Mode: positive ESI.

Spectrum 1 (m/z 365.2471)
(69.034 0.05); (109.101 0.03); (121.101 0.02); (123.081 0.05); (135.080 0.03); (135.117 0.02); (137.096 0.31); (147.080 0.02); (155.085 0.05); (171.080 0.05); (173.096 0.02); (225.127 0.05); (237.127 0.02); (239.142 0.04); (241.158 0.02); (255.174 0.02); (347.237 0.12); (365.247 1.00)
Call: Composition C25H33O2+; not identified further. Estimated probability 0.98. It comes off at 17.2 min.
Peak assignments: 69.034 C4H5O+ | 109.101 C8H13+ | 123.081 C8H11O+ | 135.080 C9H11O+ | 135.117 C10H15+ | 137.096 C9H13O+ | 147.080 C10H11O+ | 155.085 C12H11+ | 171.080 C12H11O+ loss of C13H22O | 173.096 C12H13O+ loss of C13H20O | 225.127 C16H17O+ loss of C9H16O | 237.127 C17H17O+ loss of C8H16O | 241.158 C17H21O+ loss of C8H12O | 255.174 C18H23O+ loss of C7H10O | 347.237 C25H31O+ loss of H2O | 365.247 precursor

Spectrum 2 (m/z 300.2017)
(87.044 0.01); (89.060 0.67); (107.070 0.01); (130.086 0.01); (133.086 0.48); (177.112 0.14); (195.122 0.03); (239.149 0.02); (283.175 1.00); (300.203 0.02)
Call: Best structure, with high confidence: Hexaethylene glycol, OCCOCCOCCOCCOCCOCCO (C12H26O7, [M+NH4]+). Estimated probability 0.94. It comes off at 17.1 min.
Peak assignments: 89.060 C4H9O2+ from *CCOCCO | 133.086 C6H13O3+ from *CCOCCOCCO | 283.175 C12H27O7+ loss of NH3 | 300.203 precursor
Ranked candidates for C12H26O7 [M+NH4]+: Hexaethylene glycol, OCCOCCOCCOCCOCCOCCO 0.94 | none of these 0.06

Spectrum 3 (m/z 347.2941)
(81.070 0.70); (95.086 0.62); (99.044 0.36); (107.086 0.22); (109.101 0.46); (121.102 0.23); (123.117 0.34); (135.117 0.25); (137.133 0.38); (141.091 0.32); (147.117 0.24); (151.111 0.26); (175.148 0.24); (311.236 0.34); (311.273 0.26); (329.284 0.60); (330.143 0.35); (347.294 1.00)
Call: Composition C23H39O2+; not identified further. Estimated probability 0.98. It comes off at 17.7 min.
Peak assignments: 81.070 C6H9+ | 95.086 C7H11+ | 99.044 C5H7O2+ | 107.086 C8H11+ | 109.101 C8H13+ | 123.117 C9H15+ | 135.117 C10H15+ | 137.133 C10H17+ | 141.091 C8H13O2+ | 147.117 C11H15+ | 151.111 C10H15O+ loss of C13H24O | 175.148 C13H19+ loss of C10H20O2 | 311.273 C23H35+ loss of 2 H2O | 329.284 C23H37O+ loss of H2O | 347.294 precursor

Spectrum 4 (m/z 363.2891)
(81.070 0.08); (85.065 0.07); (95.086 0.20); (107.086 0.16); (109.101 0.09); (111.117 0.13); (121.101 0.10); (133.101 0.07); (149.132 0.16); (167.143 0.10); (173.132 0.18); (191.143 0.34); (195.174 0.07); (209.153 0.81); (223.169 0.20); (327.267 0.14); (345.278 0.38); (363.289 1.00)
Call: Ion formula probably C23H39O3+. Estimated probability 0.87. It comes off at 17.3 min.
Peak assignments: 81.070 C6H9+ | 85.065 C5H9O+ | 95.086 C7H11+ | 107.086 C8H11+ | 109.101 C8H13+ | 111.117 C8H15+ | 133.101 C10H13+ | 149.132 C11H17+ | 167.143 C11H19O+ loss of C12H20O2 | 173.132 C13H17+ loss of C10H22O3 | 191.143 C13H19O+ loss of C10H20O2 | 195.174 C13H23O+ loss of C10H16O2 | 209.153 C13H21O2+ loss of C10H18O | 223.169 C14H23O2+ loss of C9H16O | 327.267 C23H35O+ loss of 2 H2O | 345.278 C23H37O2+ loss of H2O | 363.289 precursor

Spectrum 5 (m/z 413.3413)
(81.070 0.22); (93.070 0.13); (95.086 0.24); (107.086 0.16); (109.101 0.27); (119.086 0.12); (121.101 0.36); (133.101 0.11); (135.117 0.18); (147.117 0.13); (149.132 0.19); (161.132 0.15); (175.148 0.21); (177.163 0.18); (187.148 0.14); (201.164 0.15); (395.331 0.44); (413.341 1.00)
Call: Ion formula probably C28H45O2+. Estimated probability 0.76. It comes off at 17.3 min.
Peak assignments: 81.070 C6H9+ | 93.070 C7H9+ | 95.086 C7H11+ | 107.086 C8H11+ | 109.101 C8H13+ | 119.086 C9H11+ | 133.101 C10H13+ | 135.117 C10H15+ | 147.117 C11H15+ | 149.132 C11H17+ | 161.132 C12H17+ | 175.148 C13H19+ | 177.163 C13H21+ | 187.148 C14H19+ | 201.164 C15H21+ | 395.331 C28H43O+ loss of H2O | 413.341 precursor

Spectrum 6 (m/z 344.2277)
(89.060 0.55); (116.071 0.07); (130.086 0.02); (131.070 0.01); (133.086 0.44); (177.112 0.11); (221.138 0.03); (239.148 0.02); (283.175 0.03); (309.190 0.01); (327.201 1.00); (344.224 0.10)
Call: Best structure, with high confidence: heptaethylene glycol, OCCOCCOCCOCCOCCOCCOCCO (C14H30O8, [M+NH4]+). Estimated probability 0.94. It comes off at 17.6 min.
Peak assignments: 89.060 C4H9O2+ from *CCOCCO | 133.086 C6H13O3+ from *CCOCCOCCO | 177.112 C8H17O4+ from *CCOCCOCCOCCO | 327.201 C14H31O8+ loss of NH3 | 344.224 precursor
Ranked candidates for C14H30O8 [M+NH4]+: heptaethylene glycol, OCCOCCOCCOCCOCCOCCOCCO 0.94 | none of these 0.06

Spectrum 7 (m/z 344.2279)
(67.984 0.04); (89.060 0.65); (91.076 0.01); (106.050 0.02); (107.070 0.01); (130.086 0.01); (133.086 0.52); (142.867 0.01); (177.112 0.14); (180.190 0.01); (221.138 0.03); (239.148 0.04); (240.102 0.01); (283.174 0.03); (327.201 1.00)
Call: Best structure, with high confidence: heptaethylene glycol, OCCOCCOCCOCCOCCOCCOCCO (C14H30O8, [M+NH4]+). Estimated probability 0.94. It comes off at 17.4 min.
Peak assignments: 89.060 C4H9O2+ from *CCOCCO | 133.086 C6H13O3+ from *CCOCCOCCO | 177.112 C8H17O4+ from *CCOCCOCCOCCO | 327.201 C14H31O8+ loss of NH3
Ranked candidates for C14H30O8 [M+NH4]+: heptaethylene glycol, OCCOCCOCCOCCOCCOCCOCCO 0.94 | none of these 0.06

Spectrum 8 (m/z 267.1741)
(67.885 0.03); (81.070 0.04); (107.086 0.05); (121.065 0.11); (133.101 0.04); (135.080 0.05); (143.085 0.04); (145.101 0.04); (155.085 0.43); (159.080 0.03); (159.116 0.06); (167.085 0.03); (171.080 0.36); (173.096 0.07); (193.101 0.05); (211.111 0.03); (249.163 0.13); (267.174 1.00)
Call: Composition C19H23O+; not identified further. Estimated probability 1.00. It comes off at 17.6 min.
Peak assignments: 81.070 C6H9+ loss of C13H14O | 107.086 C8H11+ loss of C11H12O | 121.065 C8H9O+ loss of C11H14 | 133.101 C10H13+ loss of C9H10O | 135.080 C9H11O+ loss of C10H12 | 143.085 C11H11+ loss of C8H12O | 145.101 C11H13+ loss of C8H10O | 155.085 C12H11+ loss of C7H12O | 159.080 C11H11O+ loss of C8H12 | 159.116 C12H15+ loss of C7H8O | 167.085 C13H11+ loss of C6H12O | 171.080 C12H11O+ loss of C7H12 | 173.096 C12H13O+ loss of C7H10 | 193.101 C15H13+ loss of C4H10O | 211.111 C15H15O+ loss of C4H8 | 249.163 C19H21+ loss of H2O | 267.174 precursor

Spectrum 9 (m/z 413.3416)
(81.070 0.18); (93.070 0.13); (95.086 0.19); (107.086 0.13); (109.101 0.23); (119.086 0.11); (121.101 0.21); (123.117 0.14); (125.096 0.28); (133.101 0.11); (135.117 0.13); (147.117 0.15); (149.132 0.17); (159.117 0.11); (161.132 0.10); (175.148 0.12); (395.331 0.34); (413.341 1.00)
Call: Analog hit: 24(S)-hydroxycholesterol | CC(C)C(O)CCC(C)C1CCC2C3CC=C4CC(O)CCC4(C)C3CCC12C | [M+H-H2O]+ | delta +27.9949 | +CO. 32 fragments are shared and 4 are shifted. That gives C28H45O2+. The scaffold is a hypothesis. It comes off at 17.7 min.
Peak assignments: 81.070 C6H9+ | 93.070 C7H9+ | 95.086 C7H11+ | 107.086 C8H11+ | 109.101 C8H13+ | 119.086 C9H11+ | 123.117 C9H15+ | 125.096 C8H13O+ | 133.101 C10H13+ | 135.117 C10H15+ | 147.117 C11H15+ | 149.132 C11H17+ | 159.117 C12H15+ | 161.132 C12H17+ | 175.148 C13H19+ | 395.331 C28H43O+ loss of H2O | 413.341 precursor

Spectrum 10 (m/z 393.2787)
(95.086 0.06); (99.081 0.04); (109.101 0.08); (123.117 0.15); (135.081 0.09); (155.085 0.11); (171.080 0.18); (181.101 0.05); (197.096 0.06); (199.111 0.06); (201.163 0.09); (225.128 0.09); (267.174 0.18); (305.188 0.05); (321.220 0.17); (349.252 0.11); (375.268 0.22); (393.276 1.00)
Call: Composition C27H37O2+; not identified further. Estimated probability 0.98. It comes off at 17.5 min.
Peak assignments: 95.086 C7H11+ | 99.081 C6H11O+ | 109.101 C8H13+ | 123.117 C9H15+ | 135.081 C9H11O+ | 155.085 C12H11+ | 171.080 C12H11O+ | 181.101 C14H13+ | 197.096 C14H13O+ loss of C13H24O | 199.111 C14H15O+ loss of C13H22O | 201.163 C15H21+ loss of C12H16O2 | 225.128 C16H17O+ loss of C11H20O | 267.174 C19H23O+ loss of C8H14O | 321.220 C23H29O+ loss of C4H8O | 349.252 C25H33O+ loss of C2H4O | 375.268 C27H35O+ loss of H2O | 393.276 precursor

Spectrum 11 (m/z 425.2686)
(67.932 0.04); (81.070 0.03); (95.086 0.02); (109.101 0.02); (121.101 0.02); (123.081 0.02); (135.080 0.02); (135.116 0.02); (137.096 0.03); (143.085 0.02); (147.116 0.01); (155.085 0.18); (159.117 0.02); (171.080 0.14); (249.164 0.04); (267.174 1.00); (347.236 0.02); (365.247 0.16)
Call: Composition C27H37O4+; not identified further. Likely class: Steroids and steroid derivatives. Estimated probability 0.94. It comes off at 17.5 min.
Peak assignments: 155.085 C12H11+ | 171.080 C12H11O+ | 267.174 C19H23O+ loss of C8H14O3 | 365.247 C25H33O2+ loss of C2H4O2

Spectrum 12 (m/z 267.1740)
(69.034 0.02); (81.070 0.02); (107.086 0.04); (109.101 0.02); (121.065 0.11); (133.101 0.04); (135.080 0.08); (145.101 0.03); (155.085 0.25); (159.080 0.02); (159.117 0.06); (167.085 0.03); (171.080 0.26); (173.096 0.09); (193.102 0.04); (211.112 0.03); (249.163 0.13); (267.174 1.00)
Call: Composition C19H23O+; not identified further. Estimated probability 1.00. It comes off at 17.2 min.
Peak assignments: 69.034 C4H5O+ loss of C15H18 | 81.070 C6H9+ loss of C13H14O | 107.086 C8H11+ loss of C11H12O | 109.101 C8H13+ loss of C11H10O | 121.065 C8H9O+ loss of C11H14 | 133.101 C10H13+ loss of C9H10O | 135.080 C9H11O+ loss of C10H12 | 145.101 C11H13+ loss of C8H10O | 155.085 C12H11+ loss of C7H12O | 159.080 C11H11O+ loss of C8H12 | 159.117 C12H15+ loss of C7H8O | 167.085 C13H11+ loss of C6H12O | 171.080 C12H11O+ loss of C7H12 | 173.096 C12H13O+ loss of C7H10 | 193.102 C15H13+ loss of C4H10O | 211.112 C15H15O+ loss of C4H8 | 249.163 C19H21+ loss of H2O | 267.174 precursor

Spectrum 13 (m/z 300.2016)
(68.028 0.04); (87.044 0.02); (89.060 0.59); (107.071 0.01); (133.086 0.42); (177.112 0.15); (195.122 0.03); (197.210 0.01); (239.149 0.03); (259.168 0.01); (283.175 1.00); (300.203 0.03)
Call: Best structure, with high confidence: Hexaethylene glycol, OCCOCCOCCOCCOCCOCCO (C12H26O7, [M+NH4]+). Estimated probability 0.94. It comes off at 17.5 min.
Peak assignments: 89.060 C4H9O2+ from *CCOCCO | 133.086 C6H13O3+ from *CCOCCOCCO | 283.175 C12H27O7+ loss of NH3 | 300.203 precursor
Ranked candidates for C12H26O7 [M+NH4]+: Hexaethylene glycol, OCCOCCOCCOCCOCCOCCO 0.94 | none of these 0.06

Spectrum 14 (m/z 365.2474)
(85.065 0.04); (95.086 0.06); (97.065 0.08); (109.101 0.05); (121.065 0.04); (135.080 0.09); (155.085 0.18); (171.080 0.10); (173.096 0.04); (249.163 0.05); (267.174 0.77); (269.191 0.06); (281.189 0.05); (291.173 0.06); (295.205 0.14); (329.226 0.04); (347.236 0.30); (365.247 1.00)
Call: Composition C25H33O2+; not identified further. Estimated probability 0.99. It comes off at 17.6 min.
Peak assignments: 85.065 C5H9O+ | 95.086 C7H11+ | 97.065 C6H9O+ | 109.101 C8H13+ | 121.065 C8H9O+ | 135.080 C9H11O+ | 155.085 C12H11+ | 171.080 C12H11O+ loss of C13H22O | 173.096 C12H13O+ loss of C13H20O | 249.163 C19H21+ loss of C6H12O2 | 267.174 C19H23O+ loss of C6H10O | 269.191 C19H25O+ loss of C6H8O | 281.189 C20H25O+ loss of C5H8O | 295.205 C21H27O+ loss of C4H6O | 329.226 C25H29+ loss of 2 H2O | 347.236 C25H31O+ loss of H2O | 365.247 precursor

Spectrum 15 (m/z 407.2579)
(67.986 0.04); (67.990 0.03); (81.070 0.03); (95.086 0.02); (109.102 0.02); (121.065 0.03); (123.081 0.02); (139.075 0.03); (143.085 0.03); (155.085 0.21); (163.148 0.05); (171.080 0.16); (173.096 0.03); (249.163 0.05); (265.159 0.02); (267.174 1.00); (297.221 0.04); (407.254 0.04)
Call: Composition C27H35O3+; not identified further. Estimated probability 0.98. It comes off at 17.7 min.
Peak assignments: 155.085 C12H11+ | 163.148 C12H19+ | 171.080 C12H11O+ | 249.163 C19H21+ loss of C8H14O3 | 267.174 C19H23O+ loss of C8H12O2 | 407.254 precursor

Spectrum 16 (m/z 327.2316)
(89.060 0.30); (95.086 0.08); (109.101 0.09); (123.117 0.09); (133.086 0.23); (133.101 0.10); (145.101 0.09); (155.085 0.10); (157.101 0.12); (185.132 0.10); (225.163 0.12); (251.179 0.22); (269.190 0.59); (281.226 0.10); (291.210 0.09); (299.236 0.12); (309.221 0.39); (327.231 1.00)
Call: Composition C22H31O2+; not identified further. Estimated probability 1.00. It comes off at 17.4 min.
Peak assignments: 95.086 C7H11+ | 109.101 C8H13+ | 123.117 C9H15+ | 133.101 C10H13+ loss of C12H18O2 | 145.101 C11H13+ loss of C11H18O2 | 155.085 C12H11+ loss of C10H20O2 | 157.101 C12H13+ loss of C10H18O2 | 185.132 C14H17+ loss of C8H14O2 | 225.163 C17H21+ loss of C5H10O2 | 251.179 C19H23+ loss of C3H8O2 | 269.190 C19H25O+ loss of C3H6O | 281.226 C21H29+ loss of CH2O2 | 291.210 C22H27+ loss of 2 H2O | 299.236 C21H31O+ loss of CO | 309.221 C22H29O+ loss of H2O | 327.231 precursor

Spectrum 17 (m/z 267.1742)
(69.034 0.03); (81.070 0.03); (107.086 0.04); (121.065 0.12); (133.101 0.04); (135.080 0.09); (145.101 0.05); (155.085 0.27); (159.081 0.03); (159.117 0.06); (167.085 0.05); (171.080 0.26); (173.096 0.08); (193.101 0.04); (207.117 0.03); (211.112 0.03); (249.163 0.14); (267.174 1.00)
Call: Composition C19H23O+; not identified further. Estimated probability 1.00. It comes off at 17.4 min.
Peak assignments: 69.034 C4H5O+ loss of C15H18 | 81.070 C6H9+ loss of C13H14O | 107.086 C8H11+ loss of C11H12O | 121.065 C8H9O+ loss of C11H14 | 133.101 C10H13+ loss of C9H10O | 135.080 C9H11O+ loss of C10H12 | 145.101 C11H13+ loss of C8H10O | 155.085 C12H11+ loss of C7H12O | 159.081 C11H11O+ loss of C8H12 | 159.117 C12H15+ loss of C7H8O | 167.085 C13H11+ loss of C6H12O | 171.080 C12H11O+ loss of C7H12 | 173.096 C12H13O+ loss of C7H10 | 193.101 C15H13+ loss of C4H10O | 207.117 C16H15+ loss of C3H8O | 211.112 C15H15O+ loss of C4H8 | 249.163 C19H21+ loss of H2O | 267.174 precursor

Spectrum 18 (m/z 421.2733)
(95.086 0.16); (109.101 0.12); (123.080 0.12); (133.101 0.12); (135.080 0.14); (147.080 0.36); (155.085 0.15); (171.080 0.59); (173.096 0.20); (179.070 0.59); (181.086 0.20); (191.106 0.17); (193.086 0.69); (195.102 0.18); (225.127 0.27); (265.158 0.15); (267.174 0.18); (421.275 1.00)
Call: Ion formula probably C28H37O3+. Estimated probability 0.82. It comes off at 17.6 min.
Peak assignments: 95.086 C7H11+ | 109.101 C8H13+ | 123.080 C8H11O+ | 133.101 C10H13+ | 135.080 C9H11O+ | 147.080 C10H11O+ | 155.085 C12H11+ | 171.080 C12H11O+ | 173.096 C12H13O+ | 179.070 C10H11O3+ | 181.086 C10H13O3+ | 191.106 C12H15O2+ | 193.086 C11H13O3+ | 195.102 C11H15O3+ | 225.127 C16H17O+ loss of C12H20O2 | 265.158 C19H21O+ loss of C9H16O2 | 267.174 C19H23O+ loss of C9H14O2 | 421.275 precursor

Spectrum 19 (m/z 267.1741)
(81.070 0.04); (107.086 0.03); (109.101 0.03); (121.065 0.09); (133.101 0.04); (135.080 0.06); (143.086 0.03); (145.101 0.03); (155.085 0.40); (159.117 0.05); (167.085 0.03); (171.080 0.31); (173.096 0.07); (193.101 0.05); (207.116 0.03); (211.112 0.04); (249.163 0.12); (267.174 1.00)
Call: Composition C19H23O+; not identified further. Likely class: Steroids and steroid derivatives. Estimated probability 1.00. It comes off at 17.0 min.
Peak assignments: 81.070 C6H9+ loss of C13H14O | 107.086 C8H11+ loss of C11H12O | 109.101 C8H13+ loss of C11H10O | 121.065 C8H9O+ loss of C11H14 | 133.101 C10H13+ loss of C9H10O | 135.080 C9H11O+ loss of C10H12 | 143.086 C11H11+ loss of C8H12O | 145.101 C11H13+ loss of C8H10O | 155.085 C12H11+ loss of C7H12O | 159.117 C12H15+ loss of C7H8O | 167.085 C13H11+ loss of C6H12O | 171.080 C12H11O+ loss of C7H12 | 173.096 C12H13O+ loss of C7H10 | 193.101 C15H13+ loss of C4H10O | 207.116 C16H15+ loss of C3H8O | 211.112 C15H15O+ loss of C4H8 | 249.163 C19H21+ loss of H2O | 267.174 precursor

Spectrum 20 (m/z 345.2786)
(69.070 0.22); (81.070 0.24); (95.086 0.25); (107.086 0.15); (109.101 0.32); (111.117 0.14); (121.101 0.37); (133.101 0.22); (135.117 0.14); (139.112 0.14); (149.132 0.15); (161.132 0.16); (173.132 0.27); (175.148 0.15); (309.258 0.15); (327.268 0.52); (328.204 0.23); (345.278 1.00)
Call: Composition C23H37O2+; not identified further. Estimated probability 0.98. It comes off at 17.0 min.
Peak assignments: 69.070 C5H9+ | 81.070 C6H9+ | 95.086 C7H11+ | 107.086 C8H11+ | 109.101 C8H13+ | 111.117 C8H15+ | 133.101 C10H13+ | 135.117 C10H15+ | 139.112 C9H15O+ | 149.132 C11H17+ loss of C12H20O2 | 161.132 C12H17+ loss of C11H20O2 | 173.132 C13H17+ loss of C10H20O2 | 175.148 C13H19+ loss of C10H18O2 | 309.258 C23H33+ loss of 2 H2O | 327.268 C23H35O+ loss of H2O | 345.278 precursor

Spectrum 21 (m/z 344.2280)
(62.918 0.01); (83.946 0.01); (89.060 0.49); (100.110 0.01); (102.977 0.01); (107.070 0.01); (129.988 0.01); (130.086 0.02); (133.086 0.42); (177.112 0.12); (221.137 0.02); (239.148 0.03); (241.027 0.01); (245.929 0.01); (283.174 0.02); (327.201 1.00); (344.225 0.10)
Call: Best structure, with high confidence: heptaethylene glycol, OCCOCCOCCOCCOCCOCCOCCO (C14H30O8, [M+NH4]+). Likely class: Organooxygen compounds. Estimated probability 0.94. It comes off at 17.1 min.
Peak assignments: 89.060 C4H9O2+ from *CCOCCO | 133.086 C6H13O3+ from *CCOCCOCCO | 177.112 C8H17O4+ from *CCOCCOCCOCCO | 327.201 C14H31O8+ loss of NH3 | 344.225 precursor
Ranked candidates for C14H30O8 [M+NH4]+: heptaethylene glycol, OCCOCCOCCOCCOCCOCCOCCO 0.94 | none of these 0.06

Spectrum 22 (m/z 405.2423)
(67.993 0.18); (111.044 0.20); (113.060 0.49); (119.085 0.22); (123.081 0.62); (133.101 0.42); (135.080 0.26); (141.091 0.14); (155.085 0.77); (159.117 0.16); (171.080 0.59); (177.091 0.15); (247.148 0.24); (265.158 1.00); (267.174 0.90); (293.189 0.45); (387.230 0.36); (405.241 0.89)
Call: Ion formula probably C27H33O3+. Estimated probability 0.63. It comes off at 17.2 min.
Peak assignments: 111.044 C6H7O2+ | 113.060 C6H9O2+ | 119.085 C9H11+ | 123.081 C8H11O+ | 133.101 C10H13+ | 135.080 C9H11O+ | 141.091 C8H13O2+ | 155.085 C12H11+ | 159.117 C12H15+ | 171.080 C12H11O+ | 177.091 C11H13O2+ | 247.148 C19H19+ loss of C8H14O3 | 265.158 C19H21O+ loss of C8H12O2 | 267.174 C19H23O+ loss of C8H10O2 | 293.189 C21H25O+ loss of C6H8O2 | 405.241 precursor

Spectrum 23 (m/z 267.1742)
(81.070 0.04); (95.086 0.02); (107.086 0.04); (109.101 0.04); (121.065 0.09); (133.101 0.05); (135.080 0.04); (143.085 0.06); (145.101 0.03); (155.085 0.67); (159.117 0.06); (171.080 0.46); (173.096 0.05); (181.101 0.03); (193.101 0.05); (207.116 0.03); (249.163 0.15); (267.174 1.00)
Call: Composition C19H23O+; not identified further. Estimated probability 1.00. It comes off at 17.7 min.
Peak assignments: 81.070 C6H9+ loss of C13H14O | 107.086 C8H11+ loss of C11H12O | 109.101 C8H13+ loss of C11H10O | 121.065 C8H9O+ loss of C11H14 | 133.101 C10H13+ loss of C9H10O | 135.080 C9H11O+ loss of C10H12 | 143.085 C11H11+ loss of C8H12O | 145.101 C11H13+ loss of C8H10O | 155.085 C12H11+ loss of C7H12O | 159.117 C12H15+ loss of C7H8O | 171.080 C12H11O+ loss of C7H12 | 173.096 C12H13O+ loss of C7H10 | 181.101 C14H13+ loss of C5H10O | 193.101 C15H13+ loss of C4H10O | 249.163 C19H21+ loss of H2O | 267.174 precursor

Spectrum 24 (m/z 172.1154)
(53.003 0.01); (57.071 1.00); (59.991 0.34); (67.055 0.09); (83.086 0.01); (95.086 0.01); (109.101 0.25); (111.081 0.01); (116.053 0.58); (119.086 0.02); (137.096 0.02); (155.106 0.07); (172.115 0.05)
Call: Ion C9H18NS+, likely [M+H]+ of C9H17NS; structure open. Estimated probability 0.97. It comes off at 17.3 min.
Peak assignments: 57.071 C4H9+ loss of C5H9NS | 59.991 CH2NS+ loss of C8H16 | 67.055 C5H7+ loss of C4H11NS | 109.101 C8H13+ loss of CH5NS | 116.053 C5H10NS+ loss of C4H8 | 172.115 precursor
Ranked candidates for C9H17NS [M+H]+: 1-isothiocyanato-2,4,4-trimethylpentane, CC(CN=C=S)CC(C)(C)C 0.12 | 1-isothiocyanatooctane, CCCCCCCCN=C=S 0.11 | CC(C)CCCCCN=C=S (in silico) 0.09 | 1-isothiocyanato-2-methylheptane, CCCCCC(C)CN=C=S 0.03 | none of these 0.65

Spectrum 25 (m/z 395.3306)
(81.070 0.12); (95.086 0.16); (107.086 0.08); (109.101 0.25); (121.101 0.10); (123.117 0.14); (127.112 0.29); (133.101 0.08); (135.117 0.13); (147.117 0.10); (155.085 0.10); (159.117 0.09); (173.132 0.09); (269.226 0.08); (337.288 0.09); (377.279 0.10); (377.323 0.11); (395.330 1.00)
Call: Composition C28H43O+; not identified further. Estimated probability 0.99. It comes off at 17.6 min.
Peak assignments: 81.070 C6H9+ | 95.086 C7H11+ | 107.086 C8H11+ | 109.101 C8H13+ | 123.117 C9H15+ | 127.112 C8H15O+ | 133.101 C10H13+ | 135.117 C10H15+ | 147.117 C11H15+ | 155.085 C12H11+ | 159.117 C12H15+ | 173.132 C13H17+ | 269.226 C20H29+ loss of C8H14O | 337.288 C25H37+ loss of C3H6O | 395.330 precursor

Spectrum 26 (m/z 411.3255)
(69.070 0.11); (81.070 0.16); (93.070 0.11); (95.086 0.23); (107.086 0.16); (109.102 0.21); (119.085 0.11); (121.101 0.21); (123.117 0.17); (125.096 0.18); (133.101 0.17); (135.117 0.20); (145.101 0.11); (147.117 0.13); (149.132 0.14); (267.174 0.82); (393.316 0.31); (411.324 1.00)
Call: Composition C28H43O2+; not identified further. Estimated probability 1.00. It comes off at 17.1 min.
Peak assignments: 69.070 C5H9+ | 81.070 C6H9+ | 93.070 C7H9+ | 95.086 C7H11+ | 107.086 C8H11+ | 109.102 C8H13+ | 119.085 C9H11+ | 123.117 C9H15+ | 125.096 C8H13O+ | 133.101 C10H13+ | 135.117 C10H15+ | 145.101 C11H13+ | 147.117 C11H15+ | 149.132 C11H17+ | 267.174 C19H23O+ loss of C9H20O | 393.316 C28H41O+ loss of H2O | 411.324 precursor
Ranked candidates for C28H44O3 [M+H-H2O]+: Ergosterol peroxide, CC(C)C(C)C=CC(C)C1CCC2C1(C)CCC1C23C=CC2(CC(O)CCC12C)OO3 0.14 | none of these 0.86

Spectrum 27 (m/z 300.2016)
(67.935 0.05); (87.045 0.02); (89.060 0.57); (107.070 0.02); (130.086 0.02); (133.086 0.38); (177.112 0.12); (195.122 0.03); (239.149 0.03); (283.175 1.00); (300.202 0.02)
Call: Best structure, with high confidence: Hexaethylene glycol, OCCOCCOCCOCCOCCOCCO (C12H26O7, [M+NH4]+). Likely class: Organooxygen compounds. Estimated probability 0.94. It comes off at 17.3 min.
Peak assignments: 89.060 C4H9O2+ from *CCOCCO | 133.086 C6H13O3+ from *CCOCCOCCO | 283.175 C12H27O7+ loss of NH3 | 300.202 precursor
Ranked candidates for C12H26O7 [M+NH4]+: Hexaethylene glycol, OCCOCCOCCOCCOCCOCCO 0.94 | none of these 0.06

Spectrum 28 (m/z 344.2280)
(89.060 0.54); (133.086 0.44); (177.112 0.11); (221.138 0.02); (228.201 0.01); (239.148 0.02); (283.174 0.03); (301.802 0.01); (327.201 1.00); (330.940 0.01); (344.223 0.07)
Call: Best structure, with high confidence: heptaethylene glycol, OCCOCCOCCOCCOCCOCCOCCO (C14H30O8, [M+NH4]+). Estimated probability 0.94. It comes off at 17.2 min.
Peak assignments: 89.060 C4H9O2+ from *CCOCCO | 133.086 C6H13O3+ from *CCOCCOCCO | 177.112 C8H17O4+ from *CCOCCOCCOCCO | 327.201 C14H31O8+ loss of NH3
Ranked candidates for C14H30O8 [M+NH4]+: heptaethylene glycol, OCCOCCOCCOCCOCCOCCOCCO 0.94 | none of these 0.06

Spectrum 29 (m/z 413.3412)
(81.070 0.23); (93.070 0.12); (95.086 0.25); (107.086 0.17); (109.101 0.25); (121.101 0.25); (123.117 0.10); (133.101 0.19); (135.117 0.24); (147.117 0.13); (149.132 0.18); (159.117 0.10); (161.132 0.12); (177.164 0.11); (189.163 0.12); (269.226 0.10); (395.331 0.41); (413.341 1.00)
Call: Ion formula probably C28H45O2+. Estimated probability 0.76. It comes off at 17.2 min.
Peak assignments: 81.070 C6H9+ | 93.070 C7H9+ | 95.086 C7H11+ | 107.086 C8H11+ | 109.101 C8H13+ | 123.117 C9H15+ | 133.101 C10H13+ | 135.117 C10H15+ | 147.117 C11H15+ | 149.132 C11H17+ | 159.117 C12H15+ | 161.132 C12H17+ | 177.164 C13H21+ | 189.163 C14H21+ | 269.226 C20H29+ loss of C8H16O2 | 395.331 C28H43O+ loss of H2O | 413.341 precursor

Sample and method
Species: Solanum capsicoides
MS platform: Q Exactive Plus
Preparation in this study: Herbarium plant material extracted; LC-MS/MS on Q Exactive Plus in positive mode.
Method: positive mode, Q Exactive Plus
Material: herbarium plant specimen
Study: RFA Herbarium Solanum samples 2018
Accession: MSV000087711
